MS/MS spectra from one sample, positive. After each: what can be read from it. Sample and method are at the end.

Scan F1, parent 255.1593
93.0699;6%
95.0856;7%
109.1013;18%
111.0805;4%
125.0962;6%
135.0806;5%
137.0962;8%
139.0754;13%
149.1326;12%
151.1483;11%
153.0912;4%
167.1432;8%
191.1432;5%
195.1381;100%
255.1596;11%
The ion is C14H23O4+. Eluted at 8.6 min.
Peaks:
  93.0699: C7H9+
  95.0856: C7H11+
  109.1013: C8H13+
  111.0805: C7H11O+
  125.0962: C8H13O+
  135.0806: C9H11O+
  137.0962: C9H13O+
  139.0754: C8H11O2+
  149.1326: C11H17+
  151.1483: C11H19+
  153.0912: C9H13O2+
  167.1432: C11H19O+ loss of C3H4O3
  191.1432: C13H19O+ loss of CH2O2 + H2O
  195.1381: C12H19O2+ loss of C2H4O2
  255.1596: C14H23O4+ (precursor)

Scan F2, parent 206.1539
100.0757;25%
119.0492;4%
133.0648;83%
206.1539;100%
Likely formula C13H19NO ([M+H]+, ion C13H20NO+). Class: Benzene and substituted derivatives. Eluted at 8.6 min.
Peaks:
  100.0757: C5H10NO+
  119.0492: C8H7O+ loss of C5H13N
  133.0648: C9H9O+ loss of C4H11N
  206.1539: C13H20NO+ (precursor)

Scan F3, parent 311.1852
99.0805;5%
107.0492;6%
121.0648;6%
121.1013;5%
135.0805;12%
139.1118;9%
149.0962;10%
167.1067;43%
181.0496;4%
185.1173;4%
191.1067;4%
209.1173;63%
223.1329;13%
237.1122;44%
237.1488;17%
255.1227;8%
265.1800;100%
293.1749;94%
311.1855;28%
The ion is C17H27O5+. Eluted at 8.6 min.
Peaks:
  99.0805: C6H11O+
  107.0492: C7H7O+
  121.0648: C8H9O+
  121.1013: C9H13+
  135.0805: C9H11O+
  139.1118: C9H15O+
  149.0962: C10H13O+
  167.1067: C10H15O2+
  181.0496: C9H9O4+
  185.1173: C10H17O3+
  191.1067: C12H15O2+
  209.1173: C12H17O3+
  223.1329: C13H19O3+ loss of C4H8O2
  237.1122: C13H17O4+ loss of C4H10O
  237.1488: C14H21O3+ loss of C3H6O2
  255.1227: C13H19O5+ loss of C4H8
  265.1800: C16H25O3+ loss of CH2O2
  293.1749: C17H25O4+ loss of H2O
  311.1855: C17H27O5+ (precursor)

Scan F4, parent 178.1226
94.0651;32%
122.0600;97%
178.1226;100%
Likely formula C11H15NO ([M+H]+, ion C11H16NO+). Class: Benzene and substituted derivatives. Eluted at 8.7 min.
Peaks:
  94.0651: C6H8N+ loss of C5H8O
  122.0600: C7H8NO+ loss of C4H8
  178.1226: C11H16NO+ (precursor)

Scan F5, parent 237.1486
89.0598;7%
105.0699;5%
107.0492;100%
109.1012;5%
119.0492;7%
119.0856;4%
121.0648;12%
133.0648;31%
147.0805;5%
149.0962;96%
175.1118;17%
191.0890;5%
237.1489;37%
The ion is C14H21O3+. Eluted at 8.7 min.
Peaks:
  105.0699: C8H9+
  107.0492: C7H7O+
  109.1012: C8H13+
  119.0492: C8H7O+
  119.0856: C9H11+
  121.0648: C8H9O+
  133.0648: C9H9O+
  147.0805: C10H11O+ loss of C4H10O2
  149.0962: C10H13O+ loss of C4H8O2
  175.1118: C12H15O+ loss of C2H6O2
  237.1489: C14H21O3+ (precursor)

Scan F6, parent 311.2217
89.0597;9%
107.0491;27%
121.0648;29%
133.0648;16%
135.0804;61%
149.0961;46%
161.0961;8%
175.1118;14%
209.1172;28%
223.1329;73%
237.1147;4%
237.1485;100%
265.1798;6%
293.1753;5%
Likely formula C18H30O4 ([M+H]+, ion C18H31O4+). Class: Benzene and substituted derivatives. Eluted at 8.7 min.
Peaks:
  107.0491: C7H7O+
  121.0648: C8H9O+
  133.0648: C9H9O+
  135.0804: C9H11O+
  149.0961: C10H13O+
  161.0961: C11H13O+
  209.1172: C12H17O3+
  223.1329: C13H19O3+ loss of C5H12O
  237.1485: C14H21O3+ loss of C4H10O
  265.1798: C16H25O3+ loss of C2H6O

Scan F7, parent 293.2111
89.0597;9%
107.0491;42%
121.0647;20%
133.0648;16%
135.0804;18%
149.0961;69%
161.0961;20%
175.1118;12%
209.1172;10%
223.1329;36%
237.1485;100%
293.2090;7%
The ion is C18H29O3+. Eluted at 8.7 min.
Peaks:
  107.0491: C7H7O+
  121.0647: C8H9O+
  133.0648: C9H9O+
  135.0804: C9H11O+
  149.0961: C10H13O+
  161.0961: C11H13O+
  175.1118: C12H15O+
  209.1172: C12H17O3+ loss of C6H12
  223.1329: C13H19O3+ loss of C5H10
  237.1485: C14H21O3+ loss of C4H8
  293.2090: C18H29O3+ (precursor)

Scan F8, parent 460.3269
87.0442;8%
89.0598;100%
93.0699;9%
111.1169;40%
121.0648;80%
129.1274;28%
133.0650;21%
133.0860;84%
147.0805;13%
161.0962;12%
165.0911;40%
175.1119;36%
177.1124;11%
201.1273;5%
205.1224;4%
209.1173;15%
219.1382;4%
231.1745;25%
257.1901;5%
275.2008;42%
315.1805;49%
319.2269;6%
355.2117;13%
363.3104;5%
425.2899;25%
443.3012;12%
Likely formula C24H42O7 ([M+NH4]+, ion C24H46NO7+). Class: Benzene and substituted derivatives. Eluted at 8.7 min.
Peaks:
  87.0442: C4H7O2+
  93.0699: C7H9+
  111.1169: C8H15+
  121.0648: C8H9O+
  129.1274: C8H17O+
  133.0650: C9H9O+
  147.0805: C10H11O+
  161.0962: C11H13O+
  165.0911: C10H13O2+
  175.1119: C12H15O+
  201.1273: C14H17O+
  205.1224: C13H17O2+
  209.1173: C12H17O3+
  219.1382: C14H19O2+
  231.1745: C16H23O+
  315.1805: C16H27O6+
  363.3104: C20H43O5+ loss of C4H3NO2
  425.2899: C24H41O6+ loss of H2O + NH3
  443.3012: C24H43O7+ loss of NH3

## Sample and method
Source given for the study: environmental samples
Mass spectrometer: Q Exactive
Study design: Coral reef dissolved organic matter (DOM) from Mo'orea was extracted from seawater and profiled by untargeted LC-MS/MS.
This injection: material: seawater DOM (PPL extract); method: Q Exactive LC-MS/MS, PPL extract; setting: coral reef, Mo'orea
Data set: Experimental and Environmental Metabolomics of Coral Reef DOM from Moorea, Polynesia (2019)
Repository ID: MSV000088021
